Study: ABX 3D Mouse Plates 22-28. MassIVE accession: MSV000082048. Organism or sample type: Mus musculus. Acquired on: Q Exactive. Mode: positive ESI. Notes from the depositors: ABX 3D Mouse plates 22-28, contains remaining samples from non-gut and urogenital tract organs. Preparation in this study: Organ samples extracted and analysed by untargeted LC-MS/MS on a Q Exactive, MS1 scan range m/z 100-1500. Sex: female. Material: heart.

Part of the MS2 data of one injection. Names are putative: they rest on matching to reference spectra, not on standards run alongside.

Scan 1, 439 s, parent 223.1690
67.055: 38 C5H7+; 81.070: 91 C6H9+; 93.070: 23 C7H9+; 95.085: 100 C7H11+; 107.085: 34 C8H11+; 109.101: 26 C8H13+; 131.085: 23; 149.132: 22 C11H17+ loss of C3H6O2; 173.132: 43 C13H17+ loss of CH6O2; 191.143: 19 C13H19O+ loss of CH4O
Interpretation: The ion is C14H23O2+.

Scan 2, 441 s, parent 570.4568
87.044: 4 C4H7O2+; 89.060: 100 C4H9O2+; 133.086: 64 C6H13O3+; 177.112: 21 C8H17O4+; 221.138: 3; 283.174: 3; 371.227: 21 C16H35O9+
Interpretation: C29H64NO9+; most likely C29H60O9 as [M+NH4]+. No structure assigned. Class: Organooxygen compounds.
Possible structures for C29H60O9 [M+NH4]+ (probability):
- 0.26 CCCCCCCCCCCC(C)OCCOCCOCCOCCOCCOCCOCCOCCO
- 0.14 CCCCCCCCCCCCCOCCOCCOCCOCCOCCOCCOCCOCCO
- 0.04 CCCCCCCCCCC(CC)OCCOCCOCCOCCOCCOCCOCCOCCO (in silico)
- 0.03 CCCCCCC(CCCCCC)OCCOCCOCCOCCOCCOCCOCCOCCO (in silico)
- 0.53 other

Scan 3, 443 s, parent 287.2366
105.070: 20 C8H9+; 117.070: 10 C9H9+; 119.085: 10 C9H11+; 131.085: 20 C10H11+; 145.101: 11 C11H13+; 157.101: 12 C12H13+; 171.117: 13 C13H15+; 203.179: 18 C15H23+ loss of C5H8O; 269.226: 44 C20H29+ loss of H2O; 287.236: 100 precursor
Interpretation: The ion is C20H31O+.

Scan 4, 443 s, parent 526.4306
87.044: 3; 89.060: 100; 133.086: 70; 177.112: 17; 221.138: 3; 239.148: 3; 283.174: 2; 327.201: 32 C14H31O8+; 328.203: 2
Interpretation: C27H60NO8+; most likely C27H56O8 as [M+NH4]+. No structure assigned.
Possible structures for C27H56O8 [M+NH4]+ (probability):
- 0.19 CCCCCCCCCCCCCOCCOCCOCCOCCOCCOCCOCCO
- 0.10 CCCCCCCCCCCC(C)OCCOCCOCCOCCOCCOCCOCCO (in silico)
- 0.71 other

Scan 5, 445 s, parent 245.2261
81.070: 18 C6H9+; 95.085: 20 C7H11+; 107.085: 14 C8H11+; 121.101: 24 C9H13+; 133.101: 26 C10H13+; 147.117: 20 C11H15+ loss of C7H14; 161.132: 33 C12H17+ loss of C6H12; 163.148: 17 C12H19+ loss of C6H10; 175.148: 20 C13H19+ loss of C5H10; 245.226: 100 precursor
Interpretation: The ion is C18H29+.

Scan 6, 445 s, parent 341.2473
93.070: 14 C7H9+; 95.085: 18 C7H11+; 117.070: 15 C9H9+; 131.085: 13 C10H11+; 143.085: 14 C11H11+; 171.117: 15 C13H15+; 267.210: 21 C20H27+ loss of C3H6O2; 291.210: 16 C22H27+ loss of CH6O2; 309.220: 20 C22H29O+ loss of CH4O; 341.247: 100 precursor
Interpretation: Ion formula probably C23H33O2+.

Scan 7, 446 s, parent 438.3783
89.060: 100; 133.086: 73; 151.097: 6 C6H15O4+; 177.112: 10; 195.122: 4; 239.149: 70 C10H23O6+; 240.152: 3; 319.194: 43; 337.204: 35; 393.231: 6
Interpretation: C23H52NO6+; most likely C23H48O6 as [M+NH4]+. No structure assigned. Class: Organooxygen compounds.
Possible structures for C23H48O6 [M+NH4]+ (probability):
- 0.14 2-[2-[2-[2-(2-tridecoxyethoxy)ethoxy]ethoxy]ethoxy]ethanol, CCCCCCCCCCCCCOCCOCCOCCOCCOCCO
- 0.09 CCCCCCCCCCCC(C)OCCOCCOCCOCCOCCO (in silico)
- 0.03 CCCCCCCC(CCCCC)OCCOCCOCCOCCOCCO
- 0.74 other

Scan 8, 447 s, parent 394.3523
89.060: 78; 107.070: 4; 115.839: 3; 133.086: 44; 151.096: 3; 177.112: 4; 195.123: 100 C8H19O5+; 221.179: 3
Interpretation: C21H48NO5+; most likely C21H44O5 as [M+NH4]+. No structure assigned. Class: Organooxygen compounds.
Possible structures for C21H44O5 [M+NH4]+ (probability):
- 0.13 2-[2-[2-(2-tridecoxyethoxy)ethoxy]ethoxy]ethanol, CCCCCCCCCCCCCOCCOCCOCCOCCO
- 0.06 2-[2-[2-(2-tridecan-7-yloxyethoxy)ethoxy]ethoxy]ethanol, CCCCCCC(CCCCCC)OCCOCCOCCOCCO
- 0.04 CCCCCCCCCCCC(C)OCCOCCOCCOCCO (in silico)
- 0.77 other

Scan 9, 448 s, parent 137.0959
55.946: 8; 67.055: 17 C5H7+ loss of C4H6O; 79.054: 6 C6H7+ loss of C3H6O; 81.070: 28 C6H9+ loss of C3H4O; 95.049: 4 C6H7O+ loss of C3H6; 95.085: 25 C7H11+ loss of C2H2O; 109.076: 7; 112.967: 10; 132.958: 8; 137.096: 100 precursor
Interpretation: The ion is C9H13O+.

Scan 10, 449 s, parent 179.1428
67.054: 59 C5H7+; 79.054: 45 C6H7+; 81.070: 68 C6H9+ loss of C6H10O; 83.049: 26 C5H7O+ loss of C7H12; 91.054: 33 C7H7+ loss of C5H12O; 93.070: 33 C7H9+ loss of C5H10O; 95.085: 62 C7H11+ loss of C5H8O; 97.065: 32 C6H9O+ loss of C6H10; 119.085: 34 C9H11+ loss of C3H8O; 179.143: 100 precursor
Interpretation: The ion is C12H19O+.

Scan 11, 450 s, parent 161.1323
67.055: 8 C5H7+ loss of C7H10; 79.054: 12 C6H7+ loss of C6H10; 81.070: 10 C6H9+ loss of C6H8; 91.054: 30 C7H7+ loss of C5H10; 93.070: 8 C7H9+ loss of C5H8; 105.070: 25 C8H9+ loss of C4H8; 117.070: 7 C9H9+ loss of C3H8; 119.085: 26 C9H11+ loss of C3H6; 133.101: 20 C10H13+ loss of C2H4; 161.132: 100 precursor
Interpretation: The ion is C12H17+.

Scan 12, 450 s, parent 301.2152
71.086: 83 C5H11+; 99.080: 90 C6H11O+; 141.127: 42 C9H17O+; 169.101: 30 C13H13+; 185.132: 27 C14H17+; 187.112: 50 C13H15O+; 203.143: 24 C14H19O+ loss of C6H10O; 217.159: 22 C15H21O+ loss of C5H8O; 283.205: 25 C20H27O+ loss of H2O; 301.216: 100 precursor
Interpretation: The ion is C20H29O2+.

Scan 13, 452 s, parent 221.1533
81.070: 53 C6H9+; 93.070: 100 C7H9+; 95.086: 58 C7H11+; 105.070: 33 C8H9+; 107.086: 65 C8H11+; 119.086: 42 C9H11+; 138.959: 45; 156.969: 85; 161.132: 44 C12H17+ loss of C2H4O2; 221.154: 59 precursor
Interpretation: The ion is C14H21O2+.

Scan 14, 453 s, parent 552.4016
60.081: 4; 86.096: 19 C5H12N+; 104.107: 77 C5H14NO+; 125.000: 4; 184.073: 100 C5H15NO4P+; 192.781: 3; 229.919: 2; 421.401: 3; 534.390: 3; 552.405: 10 precursor
Interpretation: Level 3: LPC 20:0 | C28H58NO7P | [M+H]+.

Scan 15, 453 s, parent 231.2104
81.070: 15 C6H9+; 93.070: 20 C7H9+; 95.085: 16 C7H11+; 119.086: 15 C9H11+; 133.101: 22 C10H13+ loss of C7H14; 147.117: 22 C11H15+ loss of C6H12; 149.132: 17 C11H17+ loss of C6H10; 161.132: 25 C12H17+ loss of C5H10; 175.148: 15 C13H19+ loss of C4H8; 231.211: 100 precursor
Interpretation: The ion is C17H27+.

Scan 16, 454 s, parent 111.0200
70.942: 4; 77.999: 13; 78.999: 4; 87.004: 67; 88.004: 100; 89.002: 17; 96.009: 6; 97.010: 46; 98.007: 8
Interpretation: Not annotated.

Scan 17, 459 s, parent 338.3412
57.070: 42 C4H9+; 69.070: 53 C5H9+; 71.086: 33 C5H11+; 81.070: 35 C6H9+; 83.086: 61 C6H11+; 95.085: 35 C7H11+; 97.101: 63 C7H13+; 109.101: 29 C8H13+; 135.117: 31 C10H15+; 338.341: 100 precursor
Interpretation: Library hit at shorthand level: FA 22:1 amide | C22H43NO | [M+H]+. The chain is known only by its carbons and double bonds.

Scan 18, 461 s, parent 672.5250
71.086: 3; 86.096: 3; 87.044: 4 C4H7O2+; 89.060: 100 C4H9O2+; 133.086: 64 C6H13O3+; 134.089: 3; 146.981: 3; 177.112: 20 C8H17O4+; 184.073: 16 C9H12O4+•; 459.278: 9 C20H43O11+
Interpretation: C34H74NO11+; most likely C34H70O11 as [M+NH4]+. No structure assigned.
Possible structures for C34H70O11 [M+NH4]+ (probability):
- 0.28 CCCCCCCCCCCCCCOCCOCCOCCOCCOCCOCCOCCOCCOCCOCCO
- 0.05 CCCCCCCCCCCCC(C)OCCOCCOCCOCCOCCOCCOCCOCCOCCOCCO (in silico)
- 0.67 other

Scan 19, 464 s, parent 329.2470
81.070: 12 C6H9+; 93.070: 13 C7H9+; 95.085: 12 C7H11+; 109.101: 12 C8H13+; 119.085: 13 C9H11+; 121.101: 14 C9H13+; 131.085: 12 C10H11+; 133.101: 15 C10H13+; 161.132: 11 C12H17+; 329.247: 100 precursor
Interpretation: The ion is C22H33O2+.

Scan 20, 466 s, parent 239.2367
57.070: 100 C4H9+; 67.055: 22 C5H7+; 69.070: 22 C5H9+; 71.086: 62 C5H11+; 81.070: 42 C6H9+; 83.086: 39 C6H11+; 85.101: 26 C6H13+; 89.060: 34; 95.086: 80 C7H11+; 109.101: 29 C8H13+
Interpretation: The ion is C16H31O+.

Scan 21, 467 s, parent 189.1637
91.054: 100 C7H7+ loss of C7H14; 105.070: 48 C8H9+ loss of C6H12; 119.085: 88 C9H11+ loss of C5H10; 129.069: 10; 133.101: 42 C10H13+ loss of C4H8; 147.116: 8 C11H15+ loss of C3H6; 148.087: 11; 171.117: 11; 172.086: 10; 189.164: 76 precursor
Interpretation: The ion is C14H21+.
Possible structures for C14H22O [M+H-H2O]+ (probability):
- 0.05 C=CC=CC=CC=CC(O)CCCCC (in silico)
- 0.95 other

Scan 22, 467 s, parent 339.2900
55.055: 29 C4H7+; 57.034: 29 C3H5O+; 57.070: 29 C4H9+; 69.070: 67 C5H9+; 81.070: 47 C6H9+; 83.086: 59 C6H11+; 95.085: 53 C7H11+; 97.101: 41 C7H13+; 109.101: 29 C8H13+; 339.289: 100 precursor
Interpretation: The ion is C21H39O3+.

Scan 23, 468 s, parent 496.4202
89.060: 100; 104.107: 3; 107.070: 2; 133.086: 59; 177.112: 19; 184.073: 4; 195.123: 3; 239.149: 3; 283.175: 46 C12H27O7+; 284.179: 2
Interpretation: C26H58NO7+; most likely C26H54O7 as [M+NH4]+. No structure assigned.
Possible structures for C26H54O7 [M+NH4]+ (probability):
- 0.30 3,6,9,12,15,18-Hexaoxadotriacontan-1-ol, CCCCCCCCCCCCCCOCCOCCOCCOCCOCCOCCO
- 0.07 CCCCCCCCCCCCC(C)OCCOCCOCCOCCOCCOCCO (in silico)
- 0.63 other

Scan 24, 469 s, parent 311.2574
57.070: 63 C4H9+; 67.055: 65 C5H7+; 81.070: 98 C6H9+; 95.085: 100 C7H11+; 109.101: 83 C8H13+; 123.117: 34 C9H15+; 127.112: 42 C8H15O+; 135.117: 30 C10H15+; 169.122: 66 C10H17O2+; 279.231: 89 C18H31O2+ loss of CH4O
Interpretation: The ion is C19H35O3+.

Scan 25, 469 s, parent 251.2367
57.070: 26 C4H9+; 67.055: 31 C5H7+; 69.070: 37 C5H9+; 81.070: 51 C6H9+; 95.085: 71 C7H11+; 109.101: 34 C8H13+; 125.096: 52 C8H13O+; 155.143: 26 C10H19O+ loss of C7H12; 169.158: 42 C11H21O+ loss of C6H10; 251.237: 100 precursor
Interpretation: C17H31O+; most likely C17H30O as [M+H]+. No structure assigned.
Possible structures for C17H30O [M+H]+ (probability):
- 0.11 CCCCCCCCC(=O)C=CC1CCCCC1 (in silico)
- 0.89 other

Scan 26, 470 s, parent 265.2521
67.054: 25 C5H7+; 69.070: 37 C5H9+; 81.070: 40 C6H9+; 83.086: 39 C6H11+; 95.086: 41 C7H11+; 109.101: 28 C8H13+; 121.101: 48 C9H13+; 135.117: 42 C10H15+; 247.242: 34 C18H31+ loss of H2O; 265.252: 100 precursor
Interpretation: The ion is C18H33O+.

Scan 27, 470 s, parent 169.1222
57.070: 14 C4H9+; 67.055: 14 C5H7+; 68.997: 13 C3HO2+; 71.013: 62 C3H3O2+ loss of C7H14; 81.070: 20 C6H9+ loss of C4H8O2; 99.044: 16 C5H7O2+ loss of C5H10; 113.060: 31 C6H9O2+ loss of C4H8; 128.951: 39; 146.961: 26; 169.122: 100 precursor
Interpretation: C10H17O2+; most likely C10H16O2 as [M+H]+. No structure assigned.
Possible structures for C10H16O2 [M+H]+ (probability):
- 0.21 dec-1-ene-1,3-dione, CCCCCCCC(=O)C=C=O
- 0.04 4-heptyloxet-2-one, CCCCCCCC1=CC(=O)O1
- 0.03 3-octylideneoxiran-2-one, CCCCCCCC=C1OC1=O
- 0.72 other

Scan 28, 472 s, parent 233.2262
67.055: 39 C5H7+; 79.054: 18 C6H7+; 81.070: 46 C6H9+; 93.070: 35 C7H9+; 95.086: 45 C7H11+; 107.085: 28 C8H11+; 121.101: 100 C9H13+; 135.117: 72 C10H15+ loss of C7H14; 149.133: 28 C11H17+ loss of C6H12; 233.226: 90 precursor
Interpretation: The ion is C17H29+.

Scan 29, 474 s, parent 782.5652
57.070: 6 C4H9+; 67.054: 6 C5H7+; 81.070: 10 C6H9+; 86.097: 58 C5H12N+; 95.085: 8 C7H11+; 146.982: 83 C2H5NaO4P+; 184.073: 100; 185.077: 6; 465.451: 8; 599.500: 8 C37H68NaO4+
Interpretation: The ion is C42H82NNaO8P+.

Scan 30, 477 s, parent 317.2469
81.070: 30 C6H9+; 93.070: 11 C7H9+; 95.085: 11 C7H11+; 105.070: 22 C8H9+; 119.086: 23 C9H11+; 131.086: 11 C10H11+; 243.210: 22 C18H27+ loss of C3H6O2; 267.211: 25 C20H27+ loss of CH6O2; 285.222: 27 C20H29O+ loss of CH4O; 317.247: 100 precursor
Interpretation: The ion is C21H33O2+.
